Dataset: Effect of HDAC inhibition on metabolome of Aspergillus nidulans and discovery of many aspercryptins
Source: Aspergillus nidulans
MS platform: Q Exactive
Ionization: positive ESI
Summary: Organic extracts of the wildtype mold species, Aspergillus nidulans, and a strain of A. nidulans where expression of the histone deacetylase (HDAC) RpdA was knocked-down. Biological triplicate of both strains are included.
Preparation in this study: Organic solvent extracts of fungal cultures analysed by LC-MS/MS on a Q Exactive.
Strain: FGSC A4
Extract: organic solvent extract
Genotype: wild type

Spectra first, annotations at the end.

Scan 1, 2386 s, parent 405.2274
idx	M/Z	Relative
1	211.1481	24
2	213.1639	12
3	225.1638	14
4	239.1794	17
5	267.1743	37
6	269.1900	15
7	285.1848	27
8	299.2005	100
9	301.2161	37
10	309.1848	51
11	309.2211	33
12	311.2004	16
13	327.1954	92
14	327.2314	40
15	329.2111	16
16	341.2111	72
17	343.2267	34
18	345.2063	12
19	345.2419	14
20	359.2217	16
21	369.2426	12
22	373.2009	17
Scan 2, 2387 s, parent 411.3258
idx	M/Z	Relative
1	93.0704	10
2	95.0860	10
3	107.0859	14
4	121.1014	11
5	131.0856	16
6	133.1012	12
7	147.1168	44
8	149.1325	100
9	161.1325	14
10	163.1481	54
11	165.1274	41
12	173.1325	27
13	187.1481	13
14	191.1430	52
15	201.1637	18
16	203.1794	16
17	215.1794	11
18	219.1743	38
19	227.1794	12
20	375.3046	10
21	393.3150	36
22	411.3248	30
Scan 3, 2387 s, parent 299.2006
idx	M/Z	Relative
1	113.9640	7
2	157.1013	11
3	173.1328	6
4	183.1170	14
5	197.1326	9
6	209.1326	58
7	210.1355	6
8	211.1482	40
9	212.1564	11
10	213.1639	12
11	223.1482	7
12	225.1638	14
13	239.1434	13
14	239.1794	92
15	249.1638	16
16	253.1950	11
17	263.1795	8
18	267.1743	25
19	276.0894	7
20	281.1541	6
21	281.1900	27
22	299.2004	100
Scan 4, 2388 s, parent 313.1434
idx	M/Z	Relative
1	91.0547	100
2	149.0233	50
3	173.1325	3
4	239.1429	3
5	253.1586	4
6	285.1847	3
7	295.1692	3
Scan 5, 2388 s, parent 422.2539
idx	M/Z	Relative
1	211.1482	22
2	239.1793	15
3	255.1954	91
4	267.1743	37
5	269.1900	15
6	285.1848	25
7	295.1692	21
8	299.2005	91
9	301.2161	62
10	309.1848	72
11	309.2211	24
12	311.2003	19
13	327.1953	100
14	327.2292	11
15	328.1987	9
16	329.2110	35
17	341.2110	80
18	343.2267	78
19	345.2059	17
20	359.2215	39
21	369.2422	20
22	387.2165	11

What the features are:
1 (405.2274): The ion is C23H33O6+.
Fragment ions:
- m/z 373.2009 C22H29O5+ (loss of CH4O)
- m/z 359.2217 C22H31O4+ (loss of CH2O2)
- m/z 345.2063 C21H29O4+ (loss of C2H4O2)
- m/z 343.2267 C22H31O3+ (loss of CH2O3)
- m/z 341.2111 C22H29O3+ (loss of CH2O2 + H2O)
- m/z 329.2111 C21H29O3+ (loss of C2H4O3)
- m/z 327.1954 C21H27O3+ (loss of C2H6O3)
- m/z 311.2004 C21H27O2+ (loss of C2H6O4)
- m/z 309.2211 C22H29O+ (loss of CH4O5)
- m/z 309.1848 C21H25O2+ (loss of C2H8O4)
- m/z 301.2161 C20H29O2+
- m/z 299.2005 C20H27O2+
- m/z 285.1848 C19H25O2+
- m/z 269.1900 C19H25O+
- m/z 267.1743 C19H23O+
- m/z 239.1794 C18H23+
- m/z 225.1638 C17H21+
- m/z 213.1639 C16H21+
- m/z 211.1481 C16H19+
2 (411.3258): The ion is C28H43O2+.
Fragment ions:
- m/z 411.3248 C28H43O2+ precursor
- m/z 393.3150 C28H41O+ (loss of H2O)
- m/z 375.3046 C28H39+ (loss of 2 H2O)
- m/z 227.1794 C17H23+
- m/z 219.1743 C15H23O+
- m/z 215.1794 C16H23+
- m/z 203.1794 C15H23+
- m/z 201.1637 C15H21+
- m/z 191.1430 C13H19O+
- m/z 187.1481 C14H19+
- m/z 173.1325 C13H17+
- m/z 165.1274 C11H17O+
- m/z 163.1481 C12H19+
- m/z 161.1325 C12H17+
- m/z 149.1325 C11H17+
- m/z 147.1168 C11H15+
- m/z 133.1012 C10H13+
- m/z 131.0856 C10H11+
- m/z 121.1014 C9H13+
- m/z 107.0859 C8H11+
- m/z 95.0860 C7H11+
- m/z 93.0704 C7H9+
3 (299.2006): The ion is C20H27O2+. Estimated probability 1.00.
Fragment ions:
- m/z 299.2004 C20H27O2+ precursor
- m/z 281.1900 C20H25O+ (loss of H2O)
- m/z 267.1743 C19H23O+ (loss of CH4O)
- m/z 263.1795 C20H23+ (loss of 2 H2O)
- m/z 253.1950 C19H25+ (loss of CH2O2)
- m/z 249.1638 C19H21+ (loss of CH6O2)
- m/z 239.1794 C18H23+ (loss of C2H4O2)
- m/z 239.1434 C17H19O+ (loss of C3H8O)
- m/z 225.1638 C17H21+ (loss of C3H6O2)
- m/z 223.1482 C17H19+ (loss of C3H8O2)
- m/z 213.1639 C16H21+ (loss of C4H6O2)
- m/z 212.1564 C16H20+•
- m/z 211.1482 C16H19+ (loss of C4H8O2)
- m/z 209.1326 C16H17+ (loss of C4H10O2)
- m/z 197.1326 C15H17+
- m/z 183.1170 C14H15+
- m/z 173.1328 C13H17+
- m/z 157.1013 C12H13+
4 (313.1434): The ion is C19H21O4+. Estimated probability 1.00.
Fragment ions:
- m/z 149.0233 C8H5O3+
- m/z 91.0547 C7H7+
5 (422.2539): C23H36NO6+; most likely C23H32O6 as [M+NH4]+. No structure assigned. Estimated probability 0.90.
Fragment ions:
- m/z 387.2165 C23H31O5+ (loss of H2O + NH3)
- m/z 359.2215 C22H31O4+ (loss of CH5NO2)
- m/z 345.2059 C21H29O4+ (loss of C2H7NO2)
- m/z 343.2267 C22H31O3+ (loss of CH5NO3)
- m/z 341.2110 C22H29O3+ (loss of CH7NO3)
- m/z 329.2110 C21H29O3+ (loss of C2H7NO3)
- m/z 327.1953 C21H27O3+ (loss of C2H9NO3)
- m/z 311.2003 C21H27O2+
- m/z 309.2211 C22H29O+
- m/z 309.1848 C21H25O2+
- m/z 301.2161 C20H29O2+
- m/z 299.2005 C20H27O2+
- m/z 295.1692 C20H23O2+
- m/z 285.1848 C19H25O2+
- m/z 269.1900 C19H25O+
- m/z 255.1954 C15H27O3+
- m/z 239.1793 C18H23+
- m/z 211.1482 C16H19+
